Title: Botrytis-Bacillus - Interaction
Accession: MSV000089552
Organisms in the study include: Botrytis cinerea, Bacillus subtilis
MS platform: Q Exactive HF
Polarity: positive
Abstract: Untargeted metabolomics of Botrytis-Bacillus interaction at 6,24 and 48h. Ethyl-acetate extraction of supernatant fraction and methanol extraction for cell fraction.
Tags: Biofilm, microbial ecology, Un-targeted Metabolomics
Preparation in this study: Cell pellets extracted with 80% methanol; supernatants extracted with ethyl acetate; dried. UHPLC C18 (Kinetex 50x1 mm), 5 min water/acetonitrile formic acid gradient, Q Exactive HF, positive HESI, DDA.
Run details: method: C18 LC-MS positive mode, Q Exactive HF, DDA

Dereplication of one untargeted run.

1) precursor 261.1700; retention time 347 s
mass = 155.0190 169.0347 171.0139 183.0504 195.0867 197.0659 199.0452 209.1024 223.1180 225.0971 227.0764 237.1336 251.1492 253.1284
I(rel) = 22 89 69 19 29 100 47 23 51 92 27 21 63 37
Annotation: No confident match or formula.

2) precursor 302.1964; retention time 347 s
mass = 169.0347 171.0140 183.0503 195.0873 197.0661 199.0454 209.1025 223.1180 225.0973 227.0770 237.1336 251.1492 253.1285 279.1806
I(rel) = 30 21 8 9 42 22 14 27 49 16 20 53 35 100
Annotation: No annotation.

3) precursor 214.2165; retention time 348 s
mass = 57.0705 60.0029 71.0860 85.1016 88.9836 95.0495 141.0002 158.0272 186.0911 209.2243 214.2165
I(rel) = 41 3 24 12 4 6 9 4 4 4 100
annotation = [C4H9+] - [C5H11+] [C6H13+] - - - - - - [C13H28NO+ precursor]
Annotation: Composition C13H28NO+; not identified further.

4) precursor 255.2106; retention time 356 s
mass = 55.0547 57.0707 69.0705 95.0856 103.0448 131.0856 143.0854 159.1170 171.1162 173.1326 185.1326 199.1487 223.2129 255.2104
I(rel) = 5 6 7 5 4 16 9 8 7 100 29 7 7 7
annotation = [C4H7+] [C4H9+] [C5H9+] [C7H11+] - [C10H11+] [C11H11+] [C12H15+] - [C13H17+] [C14H17+] [C15H19+] - [C19H27+ precursor]
Annotation: Composition C19H27+; not identified further.
Possible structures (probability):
- 0.38 18-Norabieta-8,11,13-trien-4-ol, CC(C)c1ccc2c(c1)CCC1C(C)(O)CCCC21C as [M+H-H2O]+
- 0.17 C=C1CCCC2(C)c3ccc(C(C)C)cc3CCC12 as [M+H]+
- 0.04 CC1=CCC2(C)c3ccc(C(C)C)cc3CCC2C1 as [M+H]+
- 0.41 other

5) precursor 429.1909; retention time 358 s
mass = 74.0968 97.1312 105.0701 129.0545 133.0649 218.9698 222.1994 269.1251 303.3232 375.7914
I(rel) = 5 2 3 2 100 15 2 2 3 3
annotation = - - - - [C9H9O+] - - - - -
Annotation: Composition C24H29O7+; not identified further.

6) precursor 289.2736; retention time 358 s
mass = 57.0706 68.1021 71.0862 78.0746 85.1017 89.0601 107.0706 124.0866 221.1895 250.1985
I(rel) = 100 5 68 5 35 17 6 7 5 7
annotation = [C4H9+] - [C5H11+] - [C6H13+] - [C4H11O3+] - - -
Annotation: C17H37O3+; most likely C17H36O3 as [M+H]+. No structure assigned. Likely class: Organooxygen compounds.
Possible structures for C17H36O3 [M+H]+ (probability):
- 0.27 2-(2-tridecoxyethoxy)ethanol, CCCCCCCCCCCCCOCCOCCO
- 0.73 other

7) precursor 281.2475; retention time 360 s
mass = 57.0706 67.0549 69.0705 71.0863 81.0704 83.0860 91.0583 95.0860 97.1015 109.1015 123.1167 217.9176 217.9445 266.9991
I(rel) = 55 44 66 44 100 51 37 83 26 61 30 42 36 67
annotation = [C4H9+] [C5H7+] [C5H9+] [C5H11+] [C6H9+] [C6H11+] - [C7H11+] [C7H13+] [C8H13+] [C9H15+] - - -
Annotation: Composition C18H33O2+; not identified further. Likely class: Fatty Acyls.

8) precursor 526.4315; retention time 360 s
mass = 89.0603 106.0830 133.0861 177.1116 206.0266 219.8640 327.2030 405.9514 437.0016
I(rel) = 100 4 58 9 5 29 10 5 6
annotation = - - - - - - [C14H31O8+] - -
Annotation: C27H60NO8+; most likely C27H56O8 as [M+NH4]+. No structure assigned. Likely class: Organooxygen compounds.
Possible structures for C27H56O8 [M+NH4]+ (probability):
- 0.19 CCCCCCCCCCCCCOCCOCCOCCOCCOCCOCCOCCO
- 0.10 CCCCCCCCCCCC(C)OCCOCCOCCOCCOCCOCCOCCO (in silico)
- 0.71 other

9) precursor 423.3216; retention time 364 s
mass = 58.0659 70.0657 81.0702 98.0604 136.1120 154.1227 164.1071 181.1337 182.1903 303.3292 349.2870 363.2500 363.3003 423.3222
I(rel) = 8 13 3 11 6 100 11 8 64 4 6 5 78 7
annotation = [C3H8N+] [C4H8N+] - [C5H8NO+] [C9H14N+] [C9H16NO+] [C10H14NO+] [C10H17N2O+] [C12H24N+] - [C21H37N2O2+] - [C22H39N2O2+] [C24H43N2O4+ precursor]
Annotation: Best ion formula, uncertain: C24H43N2O4+.

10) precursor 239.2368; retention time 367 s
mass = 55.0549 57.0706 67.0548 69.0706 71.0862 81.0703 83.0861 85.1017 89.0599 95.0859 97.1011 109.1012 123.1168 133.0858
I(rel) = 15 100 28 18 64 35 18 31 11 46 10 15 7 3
annotation = [C4H7+] [C4H9+] [C5H7+] [C5H9+] [C5H11+] [C6H9+] [C6H11+] [C6H13+] - [C7H11+] [C7H13+] [C8H13+] [C9H15+] -
Annotation: Composition C16H31O+; not identified further. Likely class: Fatty Acyls.

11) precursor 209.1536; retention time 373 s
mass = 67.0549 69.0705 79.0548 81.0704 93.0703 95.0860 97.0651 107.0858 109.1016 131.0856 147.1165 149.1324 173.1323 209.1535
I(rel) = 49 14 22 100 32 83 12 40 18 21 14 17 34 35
annotation = [C5H7+] [C5H9+] [C6H7+] [C6H9+] [C7H9+] [C7H11+] [C6H9O+] [C8H11+] [C8H13+] [C10H11+] [C11H15+] [C11H17+] [C13H17+] [C13H21O2+ precursor]
Annotation: Composition C13H21O2+; not identified further.

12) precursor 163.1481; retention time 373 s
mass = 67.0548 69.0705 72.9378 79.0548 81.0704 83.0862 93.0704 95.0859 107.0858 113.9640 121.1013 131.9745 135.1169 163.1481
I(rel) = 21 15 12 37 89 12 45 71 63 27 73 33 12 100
annotation = [C5H7+] [C5H9+] - [C6H7+] [C6H9+] [C6H11+] [C7H9+] [C7H11+] [C8H11+] - [C9H13+] - [C10H15+] [C12H19+ precursor]
Annotation: Composition C12H19+; not identified further.

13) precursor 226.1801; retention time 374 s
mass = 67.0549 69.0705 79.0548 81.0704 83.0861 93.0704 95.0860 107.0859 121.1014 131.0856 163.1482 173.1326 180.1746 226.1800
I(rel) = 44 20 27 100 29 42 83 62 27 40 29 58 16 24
annotation = [C5H7+] [C5H9+] [C6H7+] [C6H9+] [C6H11+] [C7H9+] [C7H11+] [C8H11+] [C9H13+] [C10H11+] [C12H19+] [C13H17+] [C12H22N+] [C13H24NO2+ precursor]
Annotation: Composition C13H24NO2+; not identified further.

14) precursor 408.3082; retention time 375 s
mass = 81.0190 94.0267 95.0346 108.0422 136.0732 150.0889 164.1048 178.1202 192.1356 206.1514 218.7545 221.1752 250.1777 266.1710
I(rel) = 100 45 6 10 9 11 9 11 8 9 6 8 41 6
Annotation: Not annotated.

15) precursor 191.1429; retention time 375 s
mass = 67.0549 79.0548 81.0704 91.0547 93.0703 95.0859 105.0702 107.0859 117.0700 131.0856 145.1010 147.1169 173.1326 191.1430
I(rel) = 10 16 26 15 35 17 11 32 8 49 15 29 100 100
annotation = [C5H7+] [C6H7+] [C6H9+] [C7H7+] [C7H9+] [C7H11+] [C8H9+] [C8H11+] [C9H9+] [C10H11+] [C11H13+] [C11H15+] [C13H17+] [C13H19O+ precursor]
Annotation: Composition C13H19O+; not identified further.

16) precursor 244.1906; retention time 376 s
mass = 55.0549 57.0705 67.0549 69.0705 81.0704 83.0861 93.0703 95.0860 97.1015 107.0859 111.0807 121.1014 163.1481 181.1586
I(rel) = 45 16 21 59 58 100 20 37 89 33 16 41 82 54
annotation = [C4H7+] [C4H9+] [C5H7+] [C5H9+] [C6H9+] [C6H11+] [C7H9+] [C7H11+] [C7H13+] [C8H11+] [C7H11O+] [C9H13+] [C12H19+] [C12H21O+]
Annotation: Composition C13H26NO3+; not identified further. Likely class: Fatty Acyls.

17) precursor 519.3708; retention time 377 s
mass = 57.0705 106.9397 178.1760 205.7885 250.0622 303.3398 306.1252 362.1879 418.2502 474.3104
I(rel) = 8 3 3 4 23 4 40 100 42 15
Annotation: Unassigned.

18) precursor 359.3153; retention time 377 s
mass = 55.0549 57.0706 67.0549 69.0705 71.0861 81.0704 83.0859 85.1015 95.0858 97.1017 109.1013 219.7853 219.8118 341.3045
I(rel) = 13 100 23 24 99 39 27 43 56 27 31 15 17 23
annotation = [C4H7+] [C4H9+] [C5H7+] [C5H9+] [C5H11+] [C6H9+] [C6H11+] [C6H13+] [C7H11+] [C7H13+] [C8H13+] - - -
Annotation: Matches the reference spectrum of MG 18:0: C21H42O4, ion [M+H]+. Belongs to monoacylglycerol.

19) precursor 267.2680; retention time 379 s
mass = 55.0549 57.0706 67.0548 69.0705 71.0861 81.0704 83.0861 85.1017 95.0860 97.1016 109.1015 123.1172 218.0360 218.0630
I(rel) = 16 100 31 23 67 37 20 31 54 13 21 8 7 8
annotation = [C4H7+] [C4H9+] [C5H7+] [C5H9+] [C5H11+] [C6H9+] [C6H11+] [C6H13+] [C7H11+] [C7H13+] [C8H13+] [C9H15+] - -
Annotation: Composition C18H35O+; not identified further. Likely class: Fatty Acyls.

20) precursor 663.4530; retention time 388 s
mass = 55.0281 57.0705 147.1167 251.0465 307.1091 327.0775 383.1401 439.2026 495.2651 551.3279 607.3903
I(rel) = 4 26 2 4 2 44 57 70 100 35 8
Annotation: No confident match or formula.

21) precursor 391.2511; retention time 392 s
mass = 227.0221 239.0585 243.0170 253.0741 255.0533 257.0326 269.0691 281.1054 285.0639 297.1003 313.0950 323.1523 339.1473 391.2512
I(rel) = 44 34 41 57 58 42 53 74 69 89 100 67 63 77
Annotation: Unknown.

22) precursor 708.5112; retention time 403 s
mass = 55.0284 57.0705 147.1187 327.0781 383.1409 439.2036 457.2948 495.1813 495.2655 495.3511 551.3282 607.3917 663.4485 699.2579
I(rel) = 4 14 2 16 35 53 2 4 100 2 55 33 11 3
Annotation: Unassigned.

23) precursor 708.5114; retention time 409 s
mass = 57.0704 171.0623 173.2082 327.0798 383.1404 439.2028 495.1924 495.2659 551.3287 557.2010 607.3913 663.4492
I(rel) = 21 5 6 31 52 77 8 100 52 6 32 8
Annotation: Not annotated.

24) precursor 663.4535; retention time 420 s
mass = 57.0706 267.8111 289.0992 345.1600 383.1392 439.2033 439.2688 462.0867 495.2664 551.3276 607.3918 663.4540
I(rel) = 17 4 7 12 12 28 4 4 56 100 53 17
annotation = - - - - - [C26H32O4P+] - - [C30H40O4P+] - [C38H56O4P+] [C42H64O4P+ precursor]
Annotation: Tris(2,4-di-tert-butylphenyl)phosphate, C42H63O4P, [M+H]+, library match (level 2). SMILES CC(C)(C)c1ccc(OP(=O)(Oc2ccc(C(C)(C)C)cc2C(C)(C)C)Oc2ccc(C(C)(C)C)cc2C(C)(C)C)c(C(C)(C)C)c1. Compound class: Organic acids and derivatives > Organic phosphoric acids and derivatives.

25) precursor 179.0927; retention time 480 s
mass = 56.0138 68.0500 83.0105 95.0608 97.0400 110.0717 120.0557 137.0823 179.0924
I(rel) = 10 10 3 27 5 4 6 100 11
annotation = [C2H2NO+] [C4H6N+] - [C5H7N2+] [C4H5N2O+] [C5H8N3+] [C6H6N3+] [C6H9N4+] [C8H11N4O+ precursor]
Annotation: Composition C8H11N4O+; not identified further.

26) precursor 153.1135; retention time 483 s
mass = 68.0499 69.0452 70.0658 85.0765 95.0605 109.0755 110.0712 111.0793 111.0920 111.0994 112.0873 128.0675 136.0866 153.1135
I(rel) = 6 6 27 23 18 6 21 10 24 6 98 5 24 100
annotation = [C4H6N+] [C3H5N2+] [C4H8N+] [C4H9N2+] [C5H7N2+] [C6H9N2+] [C5H8N3+] - [C6H11N2+] - [C5H10N3+] - [C7H10N3+] [C7H13N4+ precursor]
Annotation: Composition C7H13N4+; not identified further.
